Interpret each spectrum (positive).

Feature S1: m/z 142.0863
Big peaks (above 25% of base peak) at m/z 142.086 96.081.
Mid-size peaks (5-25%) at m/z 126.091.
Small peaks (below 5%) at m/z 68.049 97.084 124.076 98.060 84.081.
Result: The ion is C7H12NO2+. Likely class: Carboxylic acids and derivatives. Retention 1.1 min. Energy setting: 35.
Peaks:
m/z 68.049 C4H6N+ (loss of C3H6O2)
m/z 96.081 C6H10N+ (loss of CH2O2)
m/z 142.086 C7H12NO2+ precursor

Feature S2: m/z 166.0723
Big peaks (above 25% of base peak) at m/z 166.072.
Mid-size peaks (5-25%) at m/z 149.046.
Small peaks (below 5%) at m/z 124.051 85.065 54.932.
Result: Ion C6H8N5O+, likely [M+H]+ of C6H7N5O; structure open. Retention 1.2 min. Energy setting: 35.
Structure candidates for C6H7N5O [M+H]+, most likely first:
7-MeG, Cn1cnc2nc(N)nc(O)c21, p=36%
9-Methylguanine, Cn1cnc2c(O)nc(N)nc21, p=12%
2-Pyrazinoylguanidine, NC(N)=NC(=O)c1cnccn1, p=4%
none of these, p=48%
Peaks:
m/z 124.051 C5H6N3O+ (loss of CH2N2)
m/z 149.046 C6H5N4O+ (loss of NH3)
m/z 166.072 C6H8N5O+ precursor

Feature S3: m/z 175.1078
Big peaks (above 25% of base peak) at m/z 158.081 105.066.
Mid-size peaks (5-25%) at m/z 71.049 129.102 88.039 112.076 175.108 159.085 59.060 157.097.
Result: Ion C7H15N2O3+, likely [M+H]+ of C7H14N2O3; structure open. Likely class: Carboxylic acids and derivatives. Retention 1.3 min. Energy setting: 35.
Structure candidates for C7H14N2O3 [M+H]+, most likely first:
2-amino-3-(butanoylamino)propanoic acid, CCCC(=O)NCC(N)C(=O)O, p=21%
CCCC(=O)NC(CN)C(=O)O (in silico), p=7%
none of these, p=72%
Peaks:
m/z 59.060 C2H7N2+
m/z 71.049 C4H7O+
m/z 88.039 C3H6NO2+ (loss of C4H9NO)
m/z 105.066 C3H9N2O2+ (loss of C4H6O)
m/z 112.076 C6H10NO+ (loss of CH5NO2)
m/z 129.102 C6H13N2O+ (loss of CH2O2)
m/z 157.097 C7H13N2O2+ (loss of H2O)
m/z 158.081 C7H12NO3+ (loss of NH3)
m/z 175.108 C7H15N2O3+ precursor

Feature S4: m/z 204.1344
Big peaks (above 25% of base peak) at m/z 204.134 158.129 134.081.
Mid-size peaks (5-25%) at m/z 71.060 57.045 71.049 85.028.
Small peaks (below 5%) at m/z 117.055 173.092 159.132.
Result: Ion C8H18N3O3+, likely [M+H]+ of C8H17N3O3; structure open. Retention 1.3 min. Energy setting: 35.
Structure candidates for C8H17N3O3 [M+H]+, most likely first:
CN=C(NC)NCCCC(O)C(=O)O (in silico), p=22%
none of these, p=78%
Peaks:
m/z 57.045 C2H5N2+
m/z 71.049 C4H7O+
m/z 71.060 C3H7N2+
m/z 85.028 C4H5O2+
m/z 117.055 C5H9O3+ (loss of C3H9N3)
m/z 134.081 C5H12NO3+ (loss of C3H6N2)
m/z 158.129 C7H16N3O+ (loss of CH2O2)
m/z 173.092 C7H13N2O3+ (loss of CH5N)
m/z 204.134 C8H18N3O3+ precursor

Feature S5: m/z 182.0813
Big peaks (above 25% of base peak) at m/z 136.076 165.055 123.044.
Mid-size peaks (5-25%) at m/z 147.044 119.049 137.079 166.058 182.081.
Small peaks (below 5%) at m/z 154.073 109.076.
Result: Neutral formula C9H11NO3 ([M+H]+); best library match Tyrosine, SMILES C(c1ccc(O)cc1)C(N)C(=O)O. Isomers are not excluded. Class: Organic acids and derivatives > Carboxylic acids and derivatives. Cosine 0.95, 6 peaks. Retention 1.3 min. Energy setting: 35.
Peaks:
m/z 119.049 C8H7O+ (loss of CH5NO2)
m/z 123.044 C7H7O2+ (loss of C2H5NO)
m/z 136.076 C8H10NO+ (loss of CH2O2)
m/z 147.044 C9H7O2+ (loss of H2O + NH3)
m/z 165.055 C9H9O3+ (loss of NH3)
m/z 182.081 C9H12NO3+ precursor

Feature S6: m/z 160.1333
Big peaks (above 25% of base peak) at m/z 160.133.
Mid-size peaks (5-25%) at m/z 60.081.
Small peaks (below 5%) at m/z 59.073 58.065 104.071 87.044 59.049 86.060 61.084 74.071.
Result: The ion is C8H18NO2+. Retention 1.2 min. Energy setting: 35.
Peaks:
m/z 58.065 C3H8N+
m/z 59.049 C3H7O+
m/z 60.081 C3H10N+
m/z 86.060 C4H8NO+ (loss of C4H10O)
m/z 87.044 C4H7O2+ (loss of C4H11N)
m/z 104.071 C4H10NO2+ (loss of C4H8)
m/z 160.133 C8H18NO2+ precursor

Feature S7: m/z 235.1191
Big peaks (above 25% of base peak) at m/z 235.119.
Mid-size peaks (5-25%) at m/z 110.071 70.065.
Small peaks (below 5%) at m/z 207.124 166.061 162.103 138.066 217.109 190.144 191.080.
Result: C11H14N4O2, seen as [M+H]+. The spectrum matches Cyclo(his-pro), O=C1NC(Cc2cnc[nH]2)C(=O)N2CCCC12 (MSI level 2). Compound class: Organic acids and derivatives > Carboxylic acids and derivatives. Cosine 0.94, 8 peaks. Retention 1.3 min. Energy setting: 35.
Peaks:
m/z 70.065 C4H8N+
m/z 110.071 C5H8N3+
m/z 138.066 C6H8N3O+ (loss of C5H7NO)
m/z 162.103 C9H12N3+ (loss of C2H3NO2)
m/z 166.061 C7H8N3O2+ (loss of C4H7N)
m/z 207.124 C10H15N4O+ (loss of CO)
m/z 217.109 C11H13N4O+ (loss of H2O)
m/z 235.119 C11H15N4O2+ precursor

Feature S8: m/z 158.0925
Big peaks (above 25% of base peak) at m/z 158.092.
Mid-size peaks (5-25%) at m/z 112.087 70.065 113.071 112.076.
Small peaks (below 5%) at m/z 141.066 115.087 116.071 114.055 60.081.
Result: Ion C6H12N3O2+, likely [M+H]+ of C6H11N3O2; structure open. Likely class: Carboxylic acids and derivatives. Retention 1.2 min. Energy setting: 35.
Structure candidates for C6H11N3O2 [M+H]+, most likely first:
2-amino-5-(cyanoamino)pentanoic acid, N#CNCCCC(N)C(=O)O, p=30%
NC1=NCCCC(C(=O)O)N1, p=23%
2-amino-2-(propyliminomethylimino)acetic acid, CCCN=CN=C(N)C(=O)O, p=4%
none of these, p=43%
Peaks:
m/z 60.081 C3H10N+ (loss of C3H2N2O2)
m/z 70.065 C4H8N+ (loss of C2H4N2O2)
m/z 112.087 C5H10N3+ (loss of CH2O2)
m/z 113.071 C5H9N2O+ (loss of CH3NO)
m/z 114.055 C5H8NO2+ (loss of CH4N2)
m/z 115.087 C5H11N2O+ (loss of HNCO)
m/z 116.071 C5H10NO2+ (loss of CH2N2)
m/z 141.066 C6H9N2O2+ (loss of NH3)
m/z 158.092 C6H12N3O2+ precursor

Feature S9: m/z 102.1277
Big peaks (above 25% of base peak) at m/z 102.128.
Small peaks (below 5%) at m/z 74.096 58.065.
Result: Ion C6H16N+, likely [M+H]+ of C6H15N; structure open. Likely class: Organonitrogen compounds. Retention 1.1 min. Energy setting: 35.
Structure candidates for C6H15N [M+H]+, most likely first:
Triethylamine, CCN(CC)CC, p=45%
none of these, p=55%
Peaks:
m/z 58.065 C3H8N+ (loss of C3H8)
m/z 74.096 C4H12N+ (loss of C2H4)
m/z 102.128 C6H16N+ precursor

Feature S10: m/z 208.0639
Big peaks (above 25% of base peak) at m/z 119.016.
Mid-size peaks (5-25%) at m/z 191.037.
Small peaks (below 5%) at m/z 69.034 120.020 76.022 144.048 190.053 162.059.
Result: The ion is C7H14NO4S+. Likely class: Carboxylic acids and derivatives. Retention 1.2 min. Energy setting: 35.
Peaks:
m/z 69.034 C4H5O+
m/z 119.016 C4H7O2S+ (loss of C3H7NO2)
m/z 191.037 C7H11O4S+ (loss of NH3)

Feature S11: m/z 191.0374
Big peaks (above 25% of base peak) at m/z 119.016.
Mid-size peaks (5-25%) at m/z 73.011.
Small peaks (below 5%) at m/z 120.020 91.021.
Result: The ion is C7H11O4S+. Retention 1.3 min. Energy setting: 35.
Peaks:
m/z 73.011 C3H5S+
m/z 119.016 C4H7O2S+ (loss of C3H4O2)

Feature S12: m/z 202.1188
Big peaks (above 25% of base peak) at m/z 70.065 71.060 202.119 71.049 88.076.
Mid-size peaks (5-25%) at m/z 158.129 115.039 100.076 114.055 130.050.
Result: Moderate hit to 2-Oxo-5-(3,3-dimethylguanidine-1-yl)pentanoic acid, CN(C)C(=N)NCCCC(=O)C(=O)O; C8H15N3O3 as [M+H]+. The formula is firmer than the structure. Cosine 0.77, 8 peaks. Retention 1.3 min. Energy setting: 35.
Peaks:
m/z 70.065 C4H8N+
m/z 71.060 C3H7N2+
m/z 114.055 C5H8NO2+ (loss of C3H8N2O)
m/z 115.039 C5H7O3+ (loss of C3H9N3)
m/z 158.129 C7H16N3O+ (loss of CO2)
m/z 202.119 C8H16N3O3+ precursor

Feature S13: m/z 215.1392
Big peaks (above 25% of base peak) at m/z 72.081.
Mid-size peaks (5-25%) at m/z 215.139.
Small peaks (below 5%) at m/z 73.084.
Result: Ion C10H19N2O3+, likely [M+H]+ of C10H18N2O3; structure open. Likely class: Carboxylic acids and derivatives. Retention 1.3 min. Energy setting: 35.
Structure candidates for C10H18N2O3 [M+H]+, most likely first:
CC(C(=O)N1CCCC1C(=O)O)N(C)C, p=16%
Valylproline, CC(C)C(N)C(=O)N1CCCC1C(=O)O, p=4%
none of these, p=80%
Peaks:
m/z 72.081 C4H10N+
m/z 215.139 C10H19N2O3+ precursor

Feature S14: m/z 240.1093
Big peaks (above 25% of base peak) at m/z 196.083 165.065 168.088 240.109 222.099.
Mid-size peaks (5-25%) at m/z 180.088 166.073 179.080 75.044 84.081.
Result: Ion C9H14N5O3+, likely [M+H]+ of C9H13N5O3; structure open. Likely class: Pteridines and derivatives. Retention 1.3 min. Energy setting: 35.
Structure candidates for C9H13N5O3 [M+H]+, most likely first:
Dihydrobiopterin, CC(O)C(O)C1=Nc2c([nH]c(N)nc2=O)NC1, p=21%
none of these, p=79%
Peaks:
m/z 75.044 C3H7O2+
m/z 84.081 C5H10N+
m/z 165.065 C6H7N5O+•
m/z 166.073 C6H8N5O+ (loss of C3H6O2)
m/z 168.088 C6H10N5O+ (loss of C3H4O2)
m/z 179.080 C7H9N5O+•
m/z 180.088 C7H10N5O+ (loss of C2H4O2)
m/z 196.083 C7H10N5O2+ (loss of C2H4O)
m/z 222.099 C9H12N5O2+ (loss of H2O)
m/z 240.109 C9H14N5O3+ precursor

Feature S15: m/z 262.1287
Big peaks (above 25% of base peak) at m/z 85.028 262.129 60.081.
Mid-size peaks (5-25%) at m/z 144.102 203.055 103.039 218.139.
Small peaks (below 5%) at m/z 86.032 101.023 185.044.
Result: Lipid CAR 4:1;O2 (C11H19NO6, [M+H]+), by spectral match. The places of the oxygens and of any double bond are not determined. (acylcarnitine). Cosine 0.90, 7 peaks. Retention 1.1 min. Energy setting: 35.
Peaks:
m/z 60.081 C3H10N+
m/z 85.028 C4H5O2+
m/z 101.023 C4H5O3+
m/z 103.039 C4H7O3+
m/z 144.102 C7H14NO2+
m/z 185.044 C8H9O5+ (loss of C3H11NO)
m/z 203.055 C8H11O6+ (loss of C3H9N)
m/z 262.129 C11H20NO6+ precursor

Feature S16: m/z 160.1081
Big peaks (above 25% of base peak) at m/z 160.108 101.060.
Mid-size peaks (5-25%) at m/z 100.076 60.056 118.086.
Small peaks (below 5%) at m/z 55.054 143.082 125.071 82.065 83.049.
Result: Ion C6H14N3O2+, likely [M+H]+ of C6H13N3O2; structure open. Retention 1.3 min. Energy setting: 35.
Structure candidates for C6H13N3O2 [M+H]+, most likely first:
delta-guanidinovaleric acid, N=C(N)NCCCCC(=O)O, p=31%
none of these, p=69%
Peaks:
m/z 55.054 C4H7+
m/z 82.065 C5H8N+ (loss of CH6N2O2)
m/z 100.076 C5H10NO+ (loss of CH4N2O)
m/z 101.060 C5H9O2+ (loss of CH5N3)
m/z 118.086 C5H12NO2+ (loss of CH2N2)
m/z 125.071 C6H9N2O+ (loss of H2O + NH3)
m/z 143.082 C6H11N2O2+ (loss of NH3)
m/z 160.108 C6H14N3O2+ precursor

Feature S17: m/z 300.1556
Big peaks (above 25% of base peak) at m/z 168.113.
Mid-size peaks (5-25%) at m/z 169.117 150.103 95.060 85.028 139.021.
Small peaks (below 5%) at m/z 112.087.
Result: Ion C13H22N3O5+, likely [M+H]+ of C13H21N3O5; structure open. Retention 1.4 min. Energy setting: 35.
Structure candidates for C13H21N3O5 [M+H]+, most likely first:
CCC(=O)NCCc1cn(C2OC(CO)C(O)C2O)cn1, p=35%
none of these, p=65%
Peaks:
m/z 85.028 C4H5O2+
m/z 95.060 C5H7N2+
m/z 150.103 C8H12N3+
m/z 168.113 C8H14N3O+

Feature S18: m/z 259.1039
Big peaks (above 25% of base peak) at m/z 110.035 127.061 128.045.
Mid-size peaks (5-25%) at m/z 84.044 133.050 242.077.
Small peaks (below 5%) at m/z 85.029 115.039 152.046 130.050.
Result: C9H14N4O5, seen as [M+H]+. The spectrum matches Acadesine, n1cn(C2OC(CO)C(O)C2O)c(N)c1C(=N)O (MSI level 2). Stereochemistry is not determined. Belongs to Nucleosides, nucleotides, and analogues > Imidazole ribonucleosides and ribonucleotides. Retention 1.2 min. Energy setting: 35.
Peaks:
m/z 85.029 C4H5O2+
m/z 110.035 C4H4N3O+
m/z 115.039 C5H7O3+
m/z 127.061 C4H7N4O+ (*n1cnc(C(=N)O)c1N)
m/z 128.045 C4H6N3O2+
m/z 133.050 C5H9O4+ (*C1OC(CO)C(O)C1O)
m/z 152.046 C6H6N3O2+
m/z 242.077 C9H12N3O5+ (loss of NH3)

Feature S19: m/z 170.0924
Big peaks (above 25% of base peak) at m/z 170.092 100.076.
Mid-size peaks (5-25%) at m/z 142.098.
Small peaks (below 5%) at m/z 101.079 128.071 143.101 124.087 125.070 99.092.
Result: Ion C7H12N3O2+, likely [M+H]+ of C7H11N3O2; structure open. Retention 1.4 min. Energy setting: 35.
Peaks:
m/z 100.076 C5H10NO+ (loss of C2H2N2O)
m/z 128.071 C6H10NO2+ (loss of CH2N2)
m/z 142.098 C6H12N3O+ (loss of CO)
m/z 170.092 C7H12N3O2+ precursor

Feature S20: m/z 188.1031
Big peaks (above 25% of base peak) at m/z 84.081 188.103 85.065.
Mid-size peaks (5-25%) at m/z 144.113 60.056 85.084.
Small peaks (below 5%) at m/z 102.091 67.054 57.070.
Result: The ion is C7H14N3O3+. Retention 1.1 min. Energy setting: 35.
Peaks:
m/z 84.081 C5H10N+
m/z 85.065 C5H9O+
m/z 102.091 C5H12NO+ (loss of C2H2N2O2)
m/z 144.113 C6H14N3O+ (loss of CO2)
m/z 188.103 C7H14N3O3+ precursor

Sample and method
Mass spectrometer: Thermo Orbitrap Exploris 480
Run type: pooled QC
Run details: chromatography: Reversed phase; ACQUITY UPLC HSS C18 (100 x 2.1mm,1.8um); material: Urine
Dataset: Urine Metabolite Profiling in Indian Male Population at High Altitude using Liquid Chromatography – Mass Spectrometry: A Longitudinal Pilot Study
